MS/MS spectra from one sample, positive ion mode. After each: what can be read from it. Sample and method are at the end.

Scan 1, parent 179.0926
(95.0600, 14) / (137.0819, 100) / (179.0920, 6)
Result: The ion is C8H11N4O+. Confidence 1.00. tR 0.3 min.
Annotated peaks: m/z 95.0600 C5H7N2+ (C3H4N2O lost); m/z 137.0819 C6H9N4+ (C2H2O lost); m/z 179.0920 precursor

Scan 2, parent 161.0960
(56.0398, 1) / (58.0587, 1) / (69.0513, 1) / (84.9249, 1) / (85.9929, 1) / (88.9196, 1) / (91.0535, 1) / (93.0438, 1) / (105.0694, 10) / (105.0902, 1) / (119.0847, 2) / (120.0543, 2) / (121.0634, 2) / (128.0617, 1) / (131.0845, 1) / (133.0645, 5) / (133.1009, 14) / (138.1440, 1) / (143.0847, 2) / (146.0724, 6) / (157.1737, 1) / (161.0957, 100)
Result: The ion is C11H13O+. Confidence 1.00. tR 0.3 min.
Chance of each structure: 2,8-dimethyl-3,4-dihydro-2H-chromen-4-ol, Cc1cccc2c1OC(C)CC2O as [M+H-H2O]+: 0.04; 2,6-dimethyl-2H-chromene, Cc1ccc2c(c1)C=CC(C)O2 as [M+H]+: 0.03; 2,7-dimethyl-2H-chromene, Cc1ccc2c(c1)OC(C)C=C2 as [M+H]+: 0.03; Cc1ccc2c(c1)C(O)C(C)CO2 as [M+H-H2O]+ (in silico): 0.03; other: 0.87
Annotated peaks: m/z 91.0535 C7H7+ (C4H6O lost); m/z 105.0694 C8H9+ (C3H4O lost); m/z 119.0847 C9H11+ (C2H2O lost); m/z 131.0845 C10H11+ (CH2O lost); m/z 133.0645 C9H9O+ (C2H4 lost); m/z 133.1009 C10H13+ (CO lost); m/z 143.0847 C11H11+ (H2O lost); m/z 146.0724 C10H10O+•; m/z 161.0957 precursor

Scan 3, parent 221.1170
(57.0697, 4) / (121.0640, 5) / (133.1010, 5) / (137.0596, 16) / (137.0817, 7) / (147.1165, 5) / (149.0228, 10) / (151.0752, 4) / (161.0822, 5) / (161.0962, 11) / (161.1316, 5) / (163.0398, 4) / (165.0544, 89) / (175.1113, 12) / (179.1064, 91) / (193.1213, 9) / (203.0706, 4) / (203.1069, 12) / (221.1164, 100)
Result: The ion is C13H17O3+. Confidence 1.00. tR 0.4 min.
Annotated peaks: m/z 57.0697 C4H9+ (C9H8O3 lost); m/z 121.0640 C8H9O+ (C5H8O2 lost); m/z 133.1010 C10H13+ (C3H4O3 lost); m/z 137.0596 C8H9O2+ (C5H8O lost); m/z 147.1165 C11H15+ (C2H2O3 lost); m/z 149.0228 C8H5O3+ (C5H12 lost); m/z 151.0752 C9H11O2+ (C4H6O lost); m/z 161.0962 C11H13O+ (C2H4O2 lost); m/z 165.0544 C9H9O3+ (C4H8 lost); m/z 175.1113 C12H15O+ (CH2O2 lost); m/z 179.1064 C11H15O2+ (C2H2O lost); m/z 193.1213 C12H17O2+ (CO lost); m/z 203.1069 C13H15O2+ (H2O lost); m/z 221.1164 precursor

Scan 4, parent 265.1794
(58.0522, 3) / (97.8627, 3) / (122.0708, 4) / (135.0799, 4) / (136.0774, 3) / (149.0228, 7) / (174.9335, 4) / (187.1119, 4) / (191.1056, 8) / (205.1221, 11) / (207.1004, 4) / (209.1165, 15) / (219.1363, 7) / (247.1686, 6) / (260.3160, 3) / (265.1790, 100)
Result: The ion is C16H25O3+. Confidence 0.96. tR 0.4 min.
Annotated peaks: m/z 135.0799 C9H11O+ (C7H14O2 lost); m/z 187.1119 C13H15O+ (C3H10O2 lost); m/z 191.1056 C12H15O2+ (C4H10O lost); m/z 205.1221 C13H17O2+ (C3H8O lost); m/z 207.1004 C12H15O3+ (C4H10 lost); m/z 209.1165 C12H17O3+ (C4H8 lost); m/z 247.1686 C16H23O2+ (H2O lost); m/z 265.1790 precursor

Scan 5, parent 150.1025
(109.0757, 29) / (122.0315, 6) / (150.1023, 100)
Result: The ion is C8H12N3+. Confidence 0.99. tR 0.5 min.
Annotated peaks: m/z 109.0757 C6H9N2+ (C2H3N lost); m/z 150.1023 precursor

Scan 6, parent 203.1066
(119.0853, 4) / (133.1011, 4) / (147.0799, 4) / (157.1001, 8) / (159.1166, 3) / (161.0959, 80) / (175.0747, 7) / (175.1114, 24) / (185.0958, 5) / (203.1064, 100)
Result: The ion is C13H15O2+. Confidence 1.00. tR 0.6 min.
Annotated peaks: m/z 119.0853 C9H11+ (C4H4O2 lost); m/z 133.1011 C10H13+ (C3H2O2 lost); m/z 147.0799 C10H11O+ (C3H4O lost); m/z 157.1001 C12H13+ (CH2O2 lost); m/z 159.1166 C12H15+ (CO2 lost); m/z 161.0959 C11H13O+ (C2H2O lost); m/z 175.0747 C11H11O2+ (C2H4 lost); m/z 175.1114 C12H15O+ (CO lost); m/z 185.0958 C13H13O+ (H2O lost); m/z 203.1064 precursor

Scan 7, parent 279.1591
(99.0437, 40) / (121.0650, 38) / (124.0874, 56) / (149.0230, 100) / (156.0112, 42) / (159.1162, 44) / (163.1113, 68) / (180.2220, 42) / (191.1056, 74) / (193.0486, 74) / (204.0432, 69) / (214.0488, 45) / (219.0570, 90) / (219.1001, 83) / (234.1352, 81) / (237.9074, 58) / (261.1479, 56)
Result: The ion is C16H23O4+. Confidence 0.98. tR 0.6 min.
Annotated peaks: m/z 99.0437 C5H7O2+ (C11H16O2 lost); m/z 121.0650 C8H9O+ (C8H14O3 lost); m/z 149.0230 C8H5O3+ (C8H18O lost); m/z 159.1162 C12H15+ (C4H8O4 lost); m/z 163.1113 C11H15O+ (C5H8O3 lost); m/z 191.1056 C12H15O2+ (C4H8O2 lost); m/z 193.0486 C10H9O4+ (C6H14 lost); m/z 261.1479 C16H21O3+ (H2O lost)

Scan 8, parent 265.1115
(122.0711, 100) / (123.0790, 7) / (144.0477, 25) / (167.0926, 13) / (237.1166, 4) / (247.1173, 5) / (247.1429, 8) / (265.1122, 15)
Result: The ion is C12H17N4OS+. Confidence 1.00. tR 0.8 min.
Annotated peaks: m/z 122.0711 C6H8N3+ (C6H9NOS lost); m/z 144.0477 C6H10NOS+ (C6H7N3 lost); m/z 167.0926 C7H11N4O+ (C5H6S lost); m/z 237.1166 C11H17N4S+ (CO lost); m/z 265.1122 precursor

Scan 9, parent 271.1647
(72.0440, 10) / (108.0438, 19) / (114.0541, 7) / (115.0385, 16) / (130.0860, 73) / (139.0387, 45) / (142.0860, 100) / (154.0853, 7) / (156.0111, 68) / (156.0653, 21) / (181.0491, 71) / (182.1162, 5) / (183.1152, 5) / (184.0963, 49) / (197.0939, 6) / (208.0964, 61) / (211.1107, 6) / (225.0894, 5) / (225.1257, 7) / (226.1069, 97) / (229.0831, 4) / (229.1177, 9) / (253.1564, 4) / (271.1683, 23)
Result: The ion is C13H23N2O4+. Confidence 0.95. tR 0.9 min.
Chance of each structure for C13H22N2O4 [M+H]+: 2,4-diacetyl-N,N'-diethylpentanediamide, CCNC(=O)C(CC(C(C)=O)C(=O)NCC)C(C)=O: 0.06; CN(C)C(=O)CC(=O)CCCC(=O)CC(=O)N(C)C (in silico): 0.06; other: 0.88
Annotated peaks: m/z 72.0440 C3H6NO+ (C10H17NO3 lost); m/z 108.0438 C6H6NO+ (C7H17NO3 lost); m/z 114.0541 C5H8NO2+ (C8H15NO2 lost); m/z 115.0385 C5H7O3+ (C8H16N2O lost); m/z 130.0860 C6H12NO2+ (C7H11NO2 lost); m/z 139.0387 C7H7O3+ (C6H16N2O lost); m/z 142.0860 C7H12NO2+ (C6H11NO2 lost); m/z 154.0853 C8H12NO2+ (C5H11NO2 lost); m/z 156.0653 C7H10NO3+ (C6H13NO lost); m/z 184.0963 C9H14NO3+ (C4H9NO lost); m/z 208.0964 C11H14NO3+ (C2H9NO lost); m/z 226.1069 C11H16NO4+ (C2H7N lost); m/z 229.1177 C10H17N2O4+ (C3H6 lost)

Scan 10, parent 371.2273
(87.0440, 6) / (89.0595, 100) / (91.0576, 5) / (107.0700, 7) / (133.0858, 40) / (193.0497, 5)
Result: Octaethylene glycol, OCCOCCOCCOCCOCCOCCOCCOCCO or a close isomer (C16H34O9, [M+H]+). Confidence 0.91. tR 1.0 min.
Chance of each structure for C16H34O9 [M+H]+: Octaethylene glycol, OCCOCCOCCOCCOCCOCCOCCOCCO: 0.45; other: 0.55
Annotated peaks: m/z 87.0440 C4H7O2+; m/z 89.0595 C4H9O2+; m/z 107.0700 C4H11O3+; m/z 133.0858 C6H13O3+

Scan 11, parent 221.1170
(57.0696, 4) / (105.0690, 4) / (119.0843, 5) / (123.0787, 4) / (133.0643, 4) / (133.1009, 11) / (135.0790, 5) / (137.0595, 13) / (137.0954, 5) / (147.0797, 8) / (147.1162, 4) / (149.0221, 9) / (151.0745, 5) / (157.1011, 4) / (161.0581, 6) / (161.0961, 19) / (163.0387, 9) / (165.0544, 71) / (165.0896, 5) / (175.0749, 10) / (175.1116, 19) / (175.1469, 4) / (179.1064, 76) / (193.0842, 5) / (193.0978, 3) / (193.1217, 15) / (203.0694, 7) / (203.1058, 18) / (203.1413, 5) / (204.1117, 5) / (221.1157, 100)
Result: The ion is C13H17O3+. Confidence 1.00. tR 1.0 min.
Annotated peaks: m/z 57.0696 C4H9+ (C9H8O3 lost); m/z 105.0690 C8H9+ (C5H8O3 lost); m/z 133.0643 C9H9O+ (C4H8O2 lost); m/z 133.1009 C10H13+ (C3H4O3 lost); m/z 137.0595 C8H9O2+ (C5H8O lost); m/z 137.0954 C9H13O+ (C4H4O2 lost); m/z 147.0797 C10H11O+ (C3H6O2 lost); m/z 147.1162 C11H15+ (C2H2O3 lost); m/z 149.0221 C8H5O3+ (C5H12 lost); m/z 151.0745 C9H11O2+ (C4H6O lost); m/z 157.1011 C12H13+ (CH2O2 + H2O lost); m/z 161.0961 C11H13O+ (C2H4O2 lost); m/z 163.0387 C9H7O3+ (C4H10 lost); m/z 165.0544 C9H9O3+ (C4H8 lost); m/z 175.0749 C11H11O2+ (C2H6O lost); m/z 175.1116 C12H15O+ (CH2O2 lost); m/z 179.1064 C11H15O2+ (C2H2O lost); m/z 193.1217 C12H17O2+ (CO lost); m/z 203.1058 C13H15O2+ (H2O lost); m/z 221.1157 precursor

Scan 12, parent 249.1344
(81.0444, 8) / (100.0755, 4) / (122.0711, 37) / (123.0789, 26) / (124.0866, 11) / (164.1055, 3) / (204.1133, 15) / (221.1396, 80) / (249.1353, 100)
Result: The ion is C12H17N4O2+. Confidence 0.98. tR 1.2 min.
Annotated peaks: m/z 81.0444 C4H5N2+ (C8H12N2O2 lost); m/z 100.0755 C5H10NO+ (C7H7N3O lost); m/z 122.0711 C6H8N3+ (C6H9NO2 lost); m/z 123.0789 C6H9N3+•; m/z 124.0866 C6H10N3+ (C6H7NO2 lost); m/z 204.1133 C11H14N3O+ (CH3NO lost); m/z 249.1353 precursor

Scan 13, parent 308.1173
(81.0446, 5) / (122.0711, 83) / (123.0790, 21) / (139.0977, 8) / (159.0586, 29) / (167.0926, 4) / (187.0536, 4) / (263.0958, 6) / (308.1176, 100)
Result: The ion is C13H18N5O2S+. Confidence 0.91. tR 1.2 min.
Annotated peaks: m/z 81.0446 C4H5N2+; m/z 122.0711 C6H8N3+ (C7H10N2O2S lost); m/z 123.0790 C6H9N3+•; m/z 139.0977 C6H11N4+ (C7H7NO2S lost); m/z 159.0586 C6H11N2OS+ (C7H7N3O lost); m/z 167.0926 C7H11N4O+ (C6H7NOS lost); m/z 187.0536 C7H11N2O2S+ (C6H7N3 lost); m/z 263.0958 C12H15N4OS+ (CH3NO lost); m/z 308.1176 precursor

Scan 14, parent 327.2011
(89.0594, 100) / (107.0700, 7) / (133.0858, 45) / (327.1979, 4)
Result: heptaethylene glycol, OCCOCCOCCOCCOCCOCCOCCO or a close isomer (C14H30O8, [M+H]+). Confidence 0.92. tR 1.4 min.
Chance of each structure for C14H30O8 [M+H]+: heptaethylene glycol, OCCOCCOCCOCCOCCOCCOCCO: 0.44; other: 0.56
Annotated peaks: m/z 89.0594 C4H9O2+; m/z 107.0700 C4H11O3+; m/z 133.0858 C6H13O3+ (C8H18O5 lost); m/z 327.1979 precursor

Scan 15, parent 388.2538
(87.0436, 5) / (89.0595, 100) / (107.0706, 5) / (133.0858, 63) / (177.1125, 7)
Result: C16H34O9, seen as [M+NH4]+; assigned to Octaethylene glycol, OCCOCCOCCOCCOCCOCCOCCOCCO. Class: Organooxygen compounds. Confidence 0.91. tR 1.4 min.
Chance of each structure for C16H34O9 [M+NH4]+: Octaethylene glycol, OCCOCCOCCOCCOCCOCCOCCOCCO: 0.91; other: 0.09
Annotated peaks: m/z 87.0436 C4H7O2+; m/z 89.0595 C4H9O2+ (*CCOCCO); m/z 107.0706 C4H11O3+ (*OCCOCCO); m/z 133.0858 C6H13O3+ (*CCOCCOCCO); m/z 177.1125 C8H17O4+ (*CCOCCOCCOCCO)

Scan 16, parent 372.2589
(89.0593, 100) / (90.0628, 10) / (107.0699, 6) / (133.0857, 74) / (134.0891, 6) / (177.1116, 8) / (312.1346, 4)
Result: C16H38NO8+; most likely C16H34O8 as [M+NH4]+. No structure assigned. Class: Organooxygen compounds. Confidence 0.97. tR 1.4 min.
Chance of each structure for C16H34O8 [M+NH4]+: CCOCCOCCOCCOCCOCCOCCOCCO: 0.30; other: 0.70
Annotated peaks: m/z 89.0593 C4H9O2+; m/z 107.0699 C4H11O3+; m/z 133.0857 C6H13O3+; m/z 177.1116 C8H17O4+ (C8H21NO4 lost)

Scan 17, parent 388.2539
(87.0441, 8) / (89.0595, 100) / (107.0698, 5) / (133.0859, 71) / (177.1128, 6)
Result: C16H34O9, seen as [M+NH4]+; assigned to Octaethylene glycol, OCCOCCOCCOCCOCCOCCOCCOCCO. Confidence 0.90. tR 2.0 min.
Chance of each structure for C16H34O9 [M+NH4]+: Octaethylene glycol, OCCOCCOCCOCCOCCOCCOCCOCCO: 0.90; other: 0.10
Annotated peaks: m/z 87.0441 C4H7O2+; m/z 89.0595 C4H9O2+ (*CCOCCO); m/z 107.0698 C4H11O3+ (*OCCOCCO); m/z 133.0859 C6H13O3+ (*CCOCCOCCO); m/z 177.1128 C8H17O4+ (*CCOCCOCCOCCO)

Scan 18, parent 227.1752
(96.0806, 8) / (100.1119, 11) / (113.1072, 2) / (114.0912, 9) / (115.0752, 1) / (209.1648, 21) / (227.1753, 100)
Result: The ion is C12H23N2O2+. Confidence 0.99. tR 2.1 min.
Annotated peaks: m/z 96.0806 C6H10N+ (C6H13NO2 lost); m/z 100.1119 C6H14N+ (C6H9NO2 lost); m/z 113.1072 C6H13N2+ (C6H10O2 lost); m/z 114.0912 C6H12NO+ (C6H11NO lost); m/z 115.0752 C6H11O2+ (C6H12N2 lost); m/z 209.1648 C12H21N2O+ (H2O lost); m/z 227.1753 precursor

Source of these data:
Source given for the study: environmental samples
Mass spectrometer: Q Exactive
Preparation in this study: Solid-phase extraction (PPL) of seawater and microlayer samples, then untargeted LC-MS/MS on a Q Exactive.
This injection: extract: solid-phase extraction (PPL); setting: seaspray mesocosm; material: dissolved organic matter
Title: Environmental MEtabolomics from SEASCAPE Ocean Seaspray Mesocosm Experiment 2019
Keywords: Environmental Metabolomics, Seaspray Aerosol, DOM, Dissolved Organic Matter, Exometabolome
